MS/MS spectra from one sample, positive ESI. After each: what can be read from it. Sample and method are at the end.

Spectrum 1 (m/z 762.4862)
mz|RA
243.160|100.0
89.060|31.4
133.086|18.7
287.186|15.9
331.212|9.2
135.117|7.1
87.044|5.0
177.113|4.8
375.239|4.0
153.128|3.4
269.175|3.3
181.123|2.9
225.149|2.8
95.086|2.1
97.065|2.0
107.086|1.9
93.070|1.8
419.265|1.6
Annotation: Ion C35H72NO16+, likely [M+NH4]+ of C35H68O16; structure open. RT 8.0 min.
Candidates for C35H68O16 [M+NH4]+, with the chance of each: O=C(O)CCCCCCCCCC(=O)OCCOCCOCCOCCOCCOCCOCCOCCOCCOCCOCCOCCO (in silico) 19% | other 81%
Peaks: 331.212 = C17H31O6+ | 287.186 = C15H27O5+ | 243.160 = C13H23O4+ | 135.117 = C10H15+ | 89.060 = C4H9O2+ | 87.044 = C4H7O2+

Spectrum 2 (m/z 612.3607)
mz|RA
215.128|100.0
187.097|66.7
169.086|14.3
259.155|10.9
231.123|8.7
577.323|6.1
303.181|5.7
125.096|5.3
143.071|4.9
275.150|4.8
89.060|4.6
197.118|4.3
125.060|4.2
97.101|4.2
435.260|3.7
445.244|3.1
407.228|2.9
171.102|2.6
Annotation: Ion C28H54NO13+, likely [M+NH4]+ of C28H50O13; structure open. Class: Carboxylic acids and derivatives. RT 8.0 min.
Peaks: 577.323 = C28H49O12+ loss of H2O + NH3 | 303.181 = C15H27O6+ | 275.150 = C13H23O6+ | 259.155 = C13H23O5+ | 231.123 = C11H19O5+ | 215.128 = C11H19O4+ | 197.118 = C11H17O3+ | 187.097 = C9H15O4+ | 169.086 = C9H13O3+ | 143.071 = C7H11O3+ | 125.096 = C8H13O+ | 125.060 = C7H9O2+ | 97.101 = C7H13+ | 89.060 = C4H9O2+

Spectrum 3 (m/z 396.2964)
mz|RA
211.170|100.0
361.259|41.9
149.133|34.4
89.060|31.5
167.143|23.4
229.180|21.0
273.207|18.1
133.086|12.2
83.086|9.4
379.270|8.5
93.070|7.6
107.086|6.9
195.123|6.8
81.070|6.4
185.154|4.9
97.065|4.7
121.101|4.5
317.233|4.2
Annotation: Ion C19H42NO7+, likely [M+NH4]+ of C19H38O7; structure open. RT 8.0 min.
Candidates for C19H38O7 [M+NH4]+, with the chance of each: O=C(CCCCCCCCCCO)OCCOCCOCCOCCO (in silico) 12% | other 88%
Peaks: 379.270 = C19H39O7+ loss of NH3 | 361.259 = C19H37O6+ loss of H2O + NH3 | 317.233 = C17H33O5+ loss of C2H9NO2 | 211.170 = C13H23O2+ | 195.123 = C8H19O5+ | 185.154 = C11H21O2+ | 167.143 = C11H19O+ | 149.133 = C11H17+ | 121.101 = C9H13+ | 107.086 = C8H11+ | 97.065 = C6H9O+ | 93.070 = C7H9+ | 89.060 = C4H9O2+ | 83.086 = C6H11+ | 81.070 = C6H9+

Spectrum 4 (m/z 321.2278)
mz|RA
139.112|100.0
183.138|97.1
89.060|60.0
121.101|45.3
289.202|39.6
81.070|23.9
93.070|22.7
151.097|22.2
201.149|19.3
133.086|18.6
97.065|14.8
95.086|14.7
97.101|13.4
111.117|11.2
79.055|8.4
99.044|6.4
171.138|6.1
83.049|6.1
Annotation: Ion C16H33O6+, likely [M+H]+ of C16H32O6; structure open. RT 8.0 min.
Peaks: 289.202 = C15H29O5+ loss of CH4O | 201.149 = C11H21O3+ | 171.138 = C10H19O2+ | 151.097 = C6H15O4+ | 139.112 = C9H15O+ | 121.101 = C9H13+ | 111.117 = C8H15+ | 99.044 = C5H7O2+ | 97.101 = C7H13+ | 97.065 = C6H9O+ | 95.086 = C7H11+ | 93.070 = C7H9+ | 89.060 = C4H9O2+ | 83.049 = C5H7O+ | 81.070 = C6H9+ | 79.055 = C6H7+

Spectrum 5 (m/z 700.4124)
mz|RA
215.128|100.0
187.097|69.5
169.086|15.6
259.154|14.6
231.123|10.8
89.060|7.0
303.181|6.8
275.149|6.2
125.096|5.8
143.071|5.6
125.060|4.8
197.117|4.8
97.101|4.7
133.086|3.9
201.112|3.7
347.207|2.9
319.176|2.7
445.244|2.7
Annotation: Ion C32H62NO15+, likely [M+NH4]+ of C32H58O15; structure open. RT 8.0 min.
Peaks: 303.181 = C15H27O6+ | 275.149 = C13H23O6+ | 259.154 = C13H23O5+ | 231.123 = C11H19O5+ | 215.128 = C11H19O4+ | 197.117 = C11H17O3+ | 187.097 = C9H15O4+ | 169.086 = C9H13O3+ | 143.071 = C7H11O3+ | 125.096 = C8H13O+ | 125.060 = C7H9O2+ | 97.101 = C7H13+ | 89.060 = C4H9O2+

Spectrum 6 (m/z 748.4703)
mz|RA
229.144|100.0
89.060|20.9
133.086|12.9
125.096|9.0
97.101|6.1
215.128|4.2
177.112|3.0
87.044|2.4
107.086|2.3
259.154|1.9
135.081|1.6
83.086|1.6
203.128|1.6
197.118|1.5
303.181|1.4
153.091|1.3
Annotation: Ion C34H70NO16+, likely [M+NH4]+ of C34H66O16; structure open. RT 8.1 min.
Candidates for C34H66O16 [M+NH4]+, with the chance of each: COC(=O)CCCCCCCC(=O)OCCOCCOCCOCCOCCOCCOCCOCCOCCOCCOCCOCCO (in silico) 9% | O=C(O)CCCCCCCCC(=O)OCCOCCOCCOCCOCCOCCOCCOCCOCCOCCOCCOCCO (in silico) 3% | other 88%
Peaks: 229.144 = C12H21O4+ | 215.128 = C11H19O4+ | 125.096 = C8H13O+ | 97.101 = C7H13+ | 89.060 = C4H9O2+

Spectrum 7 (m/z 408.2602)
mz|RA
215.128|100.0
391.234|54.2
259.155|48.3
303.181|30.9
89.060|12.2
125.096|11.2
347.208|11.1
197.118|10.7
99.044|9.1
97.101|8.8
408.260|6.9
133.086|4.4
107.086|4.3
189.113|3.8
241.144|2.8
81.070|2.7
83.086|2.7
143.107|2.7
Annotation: Ion C19H38NO8+, likely [M+NH4]+ of C19H34O8; structure open. RT 8.1 min.
Candidates for C19H34O8 [M+NH4]+, with the chance of each: O=C1CCCCCCCC(=O)OCCOCCOCCOCCOCCO1 (in silico) 16% | other 84%
Peaks: 408.260 = C19H38NO8+ (precursor) | 391.234 = C19H35O8+ loss of NH3 | 347.208 = C17H31O7+ loss of C2H7NO | 303.181 = C15H27O6+ | 259.155 = C13H23O5+ | 215.128 = C11H19O4+ | 197.118 = C11H17O3+ | 125.096 = C8H13O+ | 107.086 = C8H11+ | 99.044 = C5H7O2+ | 97.101 = C7H13+ | 89.060 = C4H9O2+

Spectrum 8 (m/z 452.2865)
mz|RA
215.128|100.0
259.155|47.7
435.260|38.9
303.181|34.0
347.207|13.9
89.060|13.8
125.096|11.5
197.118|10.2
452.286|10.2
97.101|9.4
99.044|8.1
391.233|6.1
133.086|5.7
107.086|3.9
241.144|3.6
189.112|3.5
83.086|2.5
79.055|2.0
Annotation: Ion C21H42NO9+, likely [M+NH4]+ of C21H38O9; structure open. RT 8.1 min.
Candidates for C21H38O9 [M+NH4]+, with the chance of each: O=C1CCCCCCCC(=O)OCCOCCOCCOCCOCCOCCO1 (in silico) 10% | other 90%
Peaks: 452.286 = C21H42NO9+ (precursor) | 435.260 = C21H39O9+ loss of NH3 | 391.233 = C19H35O8+ loss of C2H7NO | 347.207 = C17H31O7+ | 303.181 = C15H27O6+ | 259.155 = C13H23O5+ | 215.128 = C11H19O4+ | 197.118 = C11H17O3+ | 125.096 = C8H13O+ | 99.044 = C5H7O2+ | 97.101 = C7H13+ | 89.060 = C4H9O2+

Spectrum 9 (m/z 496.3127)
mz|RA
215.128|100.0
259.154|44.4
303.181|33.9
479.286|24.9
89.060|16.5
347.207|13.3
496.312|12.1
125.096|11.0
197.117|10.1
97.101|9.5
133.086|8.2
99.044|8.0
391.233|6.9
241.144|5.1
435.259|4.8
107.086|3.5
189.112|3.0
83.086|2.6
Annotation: Ion C23H46NO10+, likely [M+NH4]+ of C23H42O10; structure open. RT 8.1 min.
Peaks: 496.312 = C23H46NO10+ (precursor) | 479.286 = C23H43O10+ loss of NH3 | 435.259 = C21H39O9+ loss of C2H7NO | 391.233 = C19H35O8+ | 347.207 = C17H31O7+ | 303.181 = C15H27O6+ | 259.154 = C13H23O5+ | 241.144 = C13H21O4+ | 215.128 = C11H19O4+ | 197.117 = C11H17O3+ | 125.096 = C8H13O+ | 99.044 = C5H7O2+ | 97.101 = C7H13+ | 89.060 = C4H9O2+

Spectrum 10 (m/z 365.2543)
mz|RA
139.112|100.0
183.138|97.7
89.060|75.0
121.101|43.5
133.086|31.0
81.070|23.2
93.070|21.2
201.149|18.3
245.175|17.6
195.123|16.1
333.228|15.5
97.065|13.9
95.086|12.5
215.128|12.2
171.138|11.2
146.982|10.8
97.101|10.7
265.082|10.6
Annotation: Ion C18H37O7+, likely [M+H]+ of C18H36O7; structure open. RT 8.2 min.
Peaks: 333.228 = C17H33O6+ loss of CH4O | 245.175 = C13H25O4+ | 201.149 = C11H21O3+ | 195.123 = C8H19O5+ | 183.138 = C11H19O2+ | 171.138 = C10H19O2+ | 139.112 = C9H15O+ | 121.101 = C9H13+ | 97.101 = C7H13+ | 97.065 = C6H9O+ | 95.086 = C7H11+ | 93.070 = C7H9+ | 89.060 = C4H9O2+ | 81.070 = C6H9+

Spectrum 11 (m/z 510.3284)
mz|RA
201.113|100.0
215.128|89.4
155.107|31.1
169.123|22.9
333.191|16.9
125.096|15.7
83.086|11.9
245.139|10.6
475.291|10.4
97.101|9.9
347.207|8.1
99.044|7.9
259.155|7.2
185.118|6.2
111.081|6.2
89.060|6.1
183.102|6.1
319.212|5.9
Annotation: Ion C24H48NO10+, likely [M+NH4]+ of C24H44O10; structure open. RT 8.2 min.
Peaks: 475.291 = C24H43O9+ loss of H2O + NH3 | 347.207 = C17H31O7+ | 333.191 = C16H29O7+ | 319.212 = C16H31O6+ | 259.155 = C13H23O5+ | 245.139 = C12H21O5+ | 215.128 = C11H19O4+ | 201.113 = C10H17O4+ | 185.118 = C10H17O3+ | 183.102 = C10H15O3+ | 169.123 = C10H17O2+ | 155.107 = C9H15O2+ | 125.096 = C8H13O+ | 111.081 = C7H11O+ | 99.044 = C5H7O2+ | 97.101 = C7H13+ | 89.060 = C4H9O2+ | 83.086 = C6H11+

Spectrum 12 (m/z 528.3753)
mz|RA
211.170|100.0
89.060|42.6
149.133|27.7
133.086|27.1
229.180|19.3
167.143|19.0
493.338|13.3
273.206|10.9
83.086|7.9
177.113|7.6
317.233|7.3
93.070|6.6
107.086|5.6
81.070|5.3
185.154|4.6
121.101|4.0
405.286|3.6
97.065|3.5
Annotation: Ion C25H54NO10+, likely [M+NH4]+ of C25H50O10; structure open. RT 8.2 min.
Peaks: 493.338 = C25H49O9+ loss of H2O + NH3 | 273.206 = C15H29O4+ | 229.180 = C13H25O3+ | 211.170 = C13H23O2+ | 185.154 = C11H21O2+ | 167.143 = C11H19O+ | 149.133 = C11H17+ | 121.101 = C9H13+ | 107.086 = C8H11+ | 93.070 = C7H9+ | 89.060 = C4H9O2+ | 83.086 = C6H11+ | 81.070 = C6H9+

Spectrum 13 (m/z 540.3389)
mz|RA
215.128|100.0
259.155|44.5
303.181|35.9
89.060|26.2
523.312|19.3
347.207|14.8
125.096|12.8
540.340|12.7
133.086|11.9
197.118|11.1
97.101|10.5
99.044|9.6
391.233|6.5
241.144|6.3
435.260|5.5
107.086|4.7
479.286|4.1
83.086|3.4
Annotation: Ion C25H50NO11+, likely [M+NH4]+ of C25H46O11; structure open. RT 8.2 min.
Candidates for C25H46O11 [M+NH4]+, with the chance of each: O=C1CCCCCCCC(=O)OCCOCCOCCOCCOCCOCCOCCOCCO1 (in silico) 10% | other 90%
Peaks: 540.340 = C25H50NO11+ (precursor) | 523.312 = C25H47O11+ loss of NH3 | 479.286 = C23H43O10+ loss of C2H7NO | 435.260 = C21H39O9+ | 391.233 = C19H35O8+ | 347.207 = C17H31O7+ | 303.181 = C15H27O6+ | 259.155 = C13H23O5+ | 241.144 = C13H21O4+ | 215.128 = C11H19O4+ | 197.118 = C11H17O3+ | 125.096 = C8H13O+ | 107.086 = C8H11+ | 99.044 = C5H7O2+ | 97.101 = C7H13+ | 89.060 = C4H9O2+

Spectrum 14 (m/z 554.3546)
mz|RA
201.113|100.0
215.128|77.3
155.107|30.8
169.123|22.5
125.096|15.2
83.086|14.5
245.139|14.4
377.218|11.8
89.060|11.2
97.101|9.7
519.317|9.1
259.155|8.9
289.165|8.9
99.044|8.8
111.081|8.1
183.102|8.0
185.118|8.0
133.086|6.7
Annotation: Ion C26H52NO11+, likely [M+NH4]+ of C26H48O11; structure open. RT 8.2 min.
Peaks: 519.317 = C26H47O10+ loss of H2O + NH3 | 377.218 = C18H33O8+ | 289.165 = C14H25O6+ | 259.155 = C13H23O5+ | 245.139 = C12H21O5+ | 215.128 = C11H19O4+ | 201.113 = C10H17O4+ | 185.118 = C10H17O3+ | 183.102 = C10H15O3+ | 169.123 = C10H17O2+ | 155.107 = C9H15O2+ | 125.096 = C8H13O+ | 111.081 = C7H11O+ | 99.044 = C5H7O2+ | 97.101 = C7H13+ | 89.060 = C4H9O2+ | 83.086 = C6H11+

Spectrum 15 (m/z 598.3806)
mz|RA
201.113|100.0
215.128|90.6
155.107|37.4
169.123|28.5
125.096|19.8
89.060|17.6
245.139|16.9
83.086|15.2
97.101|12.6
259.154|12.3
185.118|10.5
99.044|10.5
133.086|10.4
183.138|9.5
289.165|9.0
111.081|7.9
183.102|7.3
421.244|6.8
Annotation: Ion C28H56NO12+, likely [M+NH4]+ of C28H52O12; structure open. RT 8.2 min.
Peaks: 421.244 = C20H37O9+ | 289.165 = C14H25O6+ | 259.154 = C13H23O5+ | 245.139 = C12H21O5+ | 215.128 = C11H19O4+ | 201.113 = C10H17O4+ | 185.118 = C10H17O3+ | 183.138 = C11H19O2+ | 183.102 = C10H15O3+ | 169.123 = C10H17O2+ | 155.107 = C9H15O2+ | 125.096 = C8H13O+ | 111.081 = C7H11O+ | 99.044 = C5H7O2+ | 97.101 = C7H13+ | 89.060 = C4H9O2+ | 83.086 = C6H11+

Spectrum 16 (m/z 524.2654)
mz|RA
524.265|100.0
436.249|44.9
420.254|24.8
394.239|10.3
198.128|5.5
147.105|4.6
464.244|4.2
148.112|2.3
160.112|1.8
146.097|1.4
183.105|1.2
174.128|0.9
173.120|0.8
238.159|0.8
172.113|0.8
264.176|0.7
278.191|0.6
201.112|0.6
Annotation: Best ion formula, uncertain: C30H38NO7+. RT 8.2 min.
Peaks: 524.265 = C30H38NO7+ (precursor) | 464.244 = C28H34NO5+ loss of C2H4O2 | 436.249 = C27H34NO4+ loss of C3H4O3 | 420.254 = C27H34NO3+ | 394.239 = C25H32NO3+ | 198.128 = C14H16N+ | 148.112 = C10H14N+ | 147.105 = C10H13N+•

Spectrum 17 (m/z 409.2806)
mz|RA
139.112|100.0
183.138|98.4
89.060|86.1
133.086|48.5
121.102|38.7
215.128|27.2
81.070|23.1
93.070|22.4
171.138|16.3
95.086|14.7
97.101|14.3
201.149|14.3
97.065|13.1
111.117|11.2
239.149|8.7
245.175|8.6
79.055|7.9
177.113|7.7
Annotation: Ion C20H41O8+, likely [M+H]+ of C20H40O8; structure open. RT 8.2 min.
Peaks: 245.175 = C13H25O4+ | 239.149 = C10H23O6+ | 215.128 = C11H19O4+ | 201.149 = C11H21O3+ | 183.138 = C11H19O2+ | 171.138 = C10H19O2+ | 139.112 = C9H15O+ | 121.102 = C9H13+ | 111.117 = C8H15+ | 97.101 = C7H13+ | 97.065 = C6H9O+ | 95.086 = C7H11+ | 93.070 = C7H9+ | 89.060 = C4H9O2+ | 81.070 = C6H9+ | 79.055 = C6H7+

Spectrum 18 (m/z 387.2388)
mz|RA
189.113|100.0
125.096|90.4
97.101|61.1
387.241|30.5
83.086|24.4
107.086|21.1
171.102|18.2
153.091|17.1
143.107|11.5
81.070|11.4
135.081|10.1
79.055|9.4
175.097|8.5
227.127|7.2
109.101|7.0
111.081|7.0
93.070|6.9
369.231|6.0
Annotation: The ion is C20H35O7+. RT 8.3 min.
Peaks: 387.241 = C20H35O7+ (precursor) | 227.127 = C12H19O4+ | 189.113 = C9H17O4+ | 175.097 = C8H15O4+ | 171.102 = C9H15O3+ | 153.091 = C9H13O2+ | 143.107 = C8H15O2+ | 135.081 = C9H11O+ | 125.096 = C8H13O+ | 111.081 = C7H11O+ | 109.101 = C8H13+ | 107.086 = C8H11+ | 97.101 = C7H13+ | 93.070 = C7H9+ | 83.086 = C6H11+ | 81.070 = C6H9+ | 79.055 = C6H7+

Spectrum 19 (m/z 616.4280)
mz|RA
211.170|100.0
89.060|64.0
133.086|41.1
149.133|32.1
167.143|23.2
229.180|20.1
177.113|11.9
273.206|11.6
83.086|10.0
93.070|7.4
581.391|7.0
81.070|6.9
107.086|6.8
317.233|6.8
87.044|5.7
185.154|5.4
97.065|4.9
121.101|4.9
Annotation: Ion C29H62NO12+, likely [M+NH4]+ of C29H58O12; structure open. RT 8.3 min.
Peaks: 581.391 = C29H57O11+ loss of H2O + NH3 | 317.233 = C17H33O5+ | 273.206 = C15H29O4+ | 229.180 = C13H25O3+ | 211.170 = C13H23O2+ | 185.154 = C11H21O2+ | 167.143 = C11H19O+ | 149.133 = C11H17+ | 121.101 = C9H13+ | 107.086 = C8H11+ | 97.065 = C6H9O+ | 93.070 = C7H9+ | 89.060 = C4H9O2+ | 87.044 = C4H7O2+ | 83.086 = C6H11+ | 81.070 = C6H9+

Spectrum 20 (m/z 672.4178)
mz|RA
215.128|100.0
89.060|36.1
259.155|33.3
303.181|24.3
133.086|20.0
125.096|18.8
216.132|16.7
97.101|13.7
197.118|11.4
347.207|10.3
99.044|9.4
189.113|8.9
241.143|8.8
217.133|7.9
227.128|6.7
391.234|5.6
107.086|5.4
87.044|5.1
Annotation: Best formula C31H58O14 as [M+NH4]+; not identified further. RT 8.3 min.
Peaks: 391.234 = C19H35O8+ | 347.207 = C17H31O7+ | 303.181 = C15H27O6+ | 259.155 = C13H23O5+ | 241.143 = C13H21O4+ | 227.128 = C12H19O4+ | 215.128 = C11H19O4+ | 197.118 = C11H17O3+ | 189.113 = C9H17O4+ | 125.096 = C8H13O+ | 107.086 = C8H11+ | 99.044 = C5H7O2+ | 97.101 = C7H13+ | 89.060 = C4H9O2+ | 87.044 = C4H7O2+

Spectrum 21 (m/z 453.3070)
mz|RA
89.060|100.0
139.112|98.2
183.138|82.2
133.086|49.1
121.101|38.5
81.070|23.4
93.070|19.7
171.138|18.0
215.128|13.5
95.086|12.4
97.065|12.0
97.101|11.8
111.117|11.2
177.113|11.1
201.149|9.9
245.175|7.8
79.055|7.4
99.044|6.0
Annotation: Ion C22H45O9+, likely [M+H]+ of C22H44O9; structure open. RT 8.3 min.
Peaks: 245.175 = C13H25O4+ | 215.128 = C11H19O4+ | 201.149 = C11H21O3+ | 183.138 = C11H19O2+ | 171.138 = C10H19O2+ | 139.112 = C9H15O+ | 121.101 = C9H13+ | 111.117 = C8H15+ | 99.044 = C5H7O2+ | 97.101 = C7H13+ | 97.065 = C6H9O+ | 95.086 = C7H11+ | 93.070 = C7H9+ | 89.060 = C4H9O2+ | 81.070 = C6H9+ | 79.055 = C6H7+

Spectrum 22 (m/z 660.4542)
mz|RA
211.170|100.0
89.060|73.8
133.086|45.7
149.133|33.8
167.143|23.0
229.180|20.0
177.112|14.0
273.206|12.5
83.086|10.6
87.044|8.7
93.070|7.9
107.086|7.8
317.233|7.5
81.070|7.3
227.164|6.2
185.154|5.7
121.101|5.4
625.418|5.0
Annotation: Ion C31H66NO13+, likely [M+NH4]+ of C31H62O13; structure open. RT 8.3 min.
Peaks: 625.418 = C31H61O12+ loss of H2O + NH3 | 317.233 = C17H33O5+ | 273.206 = C15H29O4+ | 229.180 = C13H25O3+ | 227.164 = C13H23O3+ | 211.170 = C13H23O2+ | 185.154 = C11H21O2+ | 167.143 = C11H19O+ | 149.133 = C11H17+ | 121.101 = C9H13+ | 107.086 = C8H11+ | 93.070 = C7H9+ | 89.060 = C4H9O2+ | 87.044 = C4H7O2+ | 83.086 = C6H11+ | 81.070 = C6H9+

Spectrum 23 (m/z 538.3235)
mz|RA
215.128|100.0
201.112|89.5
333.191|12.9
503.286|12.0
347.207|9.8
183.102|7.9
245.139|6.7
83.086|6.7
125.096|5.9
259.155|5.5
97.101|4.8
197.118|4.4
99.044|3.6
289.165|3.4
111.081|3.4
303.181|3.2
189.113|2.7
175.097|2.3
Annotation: Ion C25H48NO11+, likely [M+NH4]+ of C25H44O11; structure open. Class: Carboxylic acids and derivatives. RT 8.4 min.
Candidates for C25H44O11 [M+NH4]+, with the chance of each: O=C(O)CCCCCCCC(=O)OCCOCCOCCOCCOC(=O)CCCCCCC(=O)O (in silico) 15% | other 85%
Peaks: 503.286 = C25H43O10+ loss of H2O + NH3 | 347.207 = C17H31O7+ | 333.191 = C16H29O7+ | 259.155 = C13H23O5+ | 245.139 = C12H21O5+ | 215.128 = C11H19O4+ | 201.112 = C10H17O4+ | 197.118 = C11H17O3+ | 183.102 = C10H15O3+ | 125.096 = C8H13O+ | 97.101 = C7H13+ | 83.086 = C6H11+

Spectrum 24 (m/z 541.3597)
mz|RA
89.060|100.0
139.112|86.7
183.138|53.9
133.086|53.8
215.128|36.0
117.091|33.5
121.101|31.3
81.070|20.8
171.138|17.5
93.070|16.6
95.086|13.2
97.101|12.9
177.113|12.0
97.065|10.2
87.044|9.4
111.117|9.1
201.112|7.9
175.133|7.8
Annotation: The ion is C26H53O11+. RT 8.4 min.
Peaks: 215.128 = C11H19O4+ | 201.112 = C10H17O4+ | 183.138 = C11H19O2+ | 175.133 = C9H19O3+ | 171.138 = C10H19O2+ | 139.112 = C9H15O+ | 121.101 = C9H13+ | 117.091 = C6H13O2+ | 111.117 = C8H15+ | 97.101 = C7H13+ | 97.065 = C6H9O+ | 95.086 = C7H11+ | 93.070 = C7H9+ | 89.060 = C4H9O2+ | 87.044 = C4H7O2+ | 81.070 = C6H9+

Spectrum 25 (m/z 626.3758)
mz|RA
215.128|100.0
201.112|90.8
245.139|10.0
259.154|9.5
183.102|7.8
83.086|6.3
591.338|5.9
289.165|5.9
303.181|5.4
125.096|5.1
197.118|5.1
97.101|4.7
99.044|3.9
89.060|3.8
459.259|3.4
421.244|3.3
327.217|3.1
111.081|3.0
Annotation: Ion C29H56NO13+, likely [M+NH4]+ of C29H52O13; structure open. Class: Carboxylic acids and derivatives. RT 8.4 min.
Candidates for C29H52O13 [M+NH4]+, with the chance of each: O=C(O)CCCCCCCC(=O)OCCOCCOCCOCCOCCOCCOC(=O)CCCCCCC(=O)O (in silico) 21% | other 79%
Peaks: 591.338 = C29H51O12+ loss of H2O + NH3 | 303.181 = C15H27O6+ | 289.165 = C14H25O6+ | 259.154 = C13H23O5+ | 245.139 = C12H21O5+ | 215.128 = C11H19O4+ | 201.112 = C10H17O4+ | 197.118 = C11H17O3+ | 183.102 = C10H15O3+ | 125.096 = C8H13O+ | 97.101 = C7H13+ | 83.086 = C6H11+

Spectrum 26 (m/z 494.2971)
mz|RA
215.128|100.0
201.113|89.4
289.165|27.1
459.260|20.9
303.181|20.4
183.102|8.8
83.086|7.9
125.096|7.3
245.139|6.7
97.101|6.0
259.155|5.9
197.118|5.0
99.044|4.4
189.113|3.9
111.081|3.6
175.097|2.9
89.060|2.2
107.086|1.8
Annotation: Ion C23H44NO10+, likely [M+NH4]+ of C23H40O10; structure open. Class: Carboxylic acids and derivatives. RT 8.4 min.
Candidates for C23H40O10 [M+NH4]+, with the chance of each: O=C(O)CCCCCCCC(=O)OCCOCCOCCOC(=O)CCCCCCC(=O)O (in silico) 10% | other 90%
Peaks: 459.260 = C23H39O9+ loss of H2O + NH3 | 303.181 = C15H27O6+ | 289.165 = C14H25O6+ | 259.155 = C13H23O5+ | 245.139 = C12H21O5+ | 215.128 = C11H19O4+ | 201.113 = C10H17O4+ | 197.118 = C11H17O3+ | 183.102 = C10H15O3+ | 125.096 = C8H13O+ | 99.044 = C5H7O2+ | 97.101 = C7H13+ | 83.086 = C6H11+

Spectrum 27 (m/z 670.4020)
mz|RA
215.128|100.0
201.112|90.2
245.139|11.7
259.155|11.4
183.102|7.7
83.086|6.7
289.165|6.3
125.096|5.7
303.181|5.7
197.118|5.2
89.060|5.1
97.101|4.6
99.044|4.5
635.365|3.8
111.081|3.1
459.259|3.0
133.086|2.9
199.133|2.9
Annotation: Ion C31H60NO14+, likely [M+NH4]+ of C31H56O14; structure open. Class: Carboxylic acids and derivatives. RT 8.4 min.
Candidates for C31H56O14 [M+NH4]+, with the chance of each: O=C(O)CCCCCCCC(=O)OCCOCCOCCOCCOCCOCCOCCOC(=O)CCCCCCC(=O)O (in silico) 19% | other 81%
Peaks: 303.181 = C15H27O6+ | 289.165 = C14H25O6+ | 259.155 = C13H23O5+ | 245.139 = C12H21O5+ | 215.128 = C11H19O4+ | 201.112 = C10H17O4+ | 197.118 = C11H17O3+ | 183.102 = C10H15O3+ | 125.096 = C8H13O+ | 99.044 = C5H7O2+ | 97.101 = C7H13+ | 89.060 = C4H9O2+ | 83.086 = C6H11+

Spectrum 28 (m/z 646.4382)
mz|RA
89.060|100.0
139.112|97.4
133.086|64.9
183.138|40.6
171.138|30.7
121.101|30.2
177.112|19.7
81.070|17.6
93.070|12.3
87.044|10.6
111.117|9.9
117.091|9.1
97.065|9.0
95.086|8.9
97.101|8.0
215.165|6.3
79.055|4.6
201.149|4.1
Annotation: Ion C30H64NO13+, likely [M+NH4]+ of C30H60O13; structure open. Class: Fatty Acyls. RT 8.4 min.
Peaks: 215.165 = C12H23O3+ | 201.149 = C11H21O3+ | 183.138 = C11H19O2+ | 171.138 = C10H19O2+ | 139.112 = C9H15O+ | 121.101 = C9H13+ | 117.091 = C6H13O2+ | 111.117 = C8H15+ | 97.101 = C7H13+ | 97.065 = C6H9O+ | 95.086 = C7H11+ | 93.070 = C7H9+ | 89.060 = C4H9O2+ | 87.044 = C4H7O2+ | 81.070 = C6H9+ | 79.055 = C6H7+

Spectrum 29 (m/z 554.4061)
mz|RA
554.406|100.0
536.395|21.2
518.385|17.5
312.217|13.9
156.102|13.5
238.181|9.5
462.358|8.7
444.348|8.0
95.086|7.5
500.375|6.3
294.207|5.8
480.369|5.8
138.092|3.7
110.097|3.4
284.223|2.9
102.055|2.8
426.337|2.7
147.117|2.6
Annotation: The ion is C31H56NO7+. RT 8.5 min.
Peaks: 554.406 = C31H56NO7+ (precursor) | 536.395 = C31H54NO6+ loss of H2O | 518.385 = C31H52NO5+ loss of 2 H2O | 500.375 = C31H50NO4+ loss of 3 H2O | 480.369 = C28H50NO5+ loss of C3H6O2 | 462.358 = C28H48NO4+ loss of C3H8O3 | 444.348 = C28H46NO3+ | 426.337 = C28H44NO2+ | 312.217 = C17H30NO4+ | 294.207 = C17H28NO3+ | 284.223 = C16H30NO3+ | 238.181 = C14H24NO2+ | 156.102 = C8H14NO2+ | 147.117 = C11H15+ | 138.092 = C8H12NO+ | 110.097 = C7H12N+ | 102.055 = C4H8NO2+ | 95.086 = C7H11+

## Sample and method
Source given for the study: environmental samples
MS platform: Q Exactive
Material: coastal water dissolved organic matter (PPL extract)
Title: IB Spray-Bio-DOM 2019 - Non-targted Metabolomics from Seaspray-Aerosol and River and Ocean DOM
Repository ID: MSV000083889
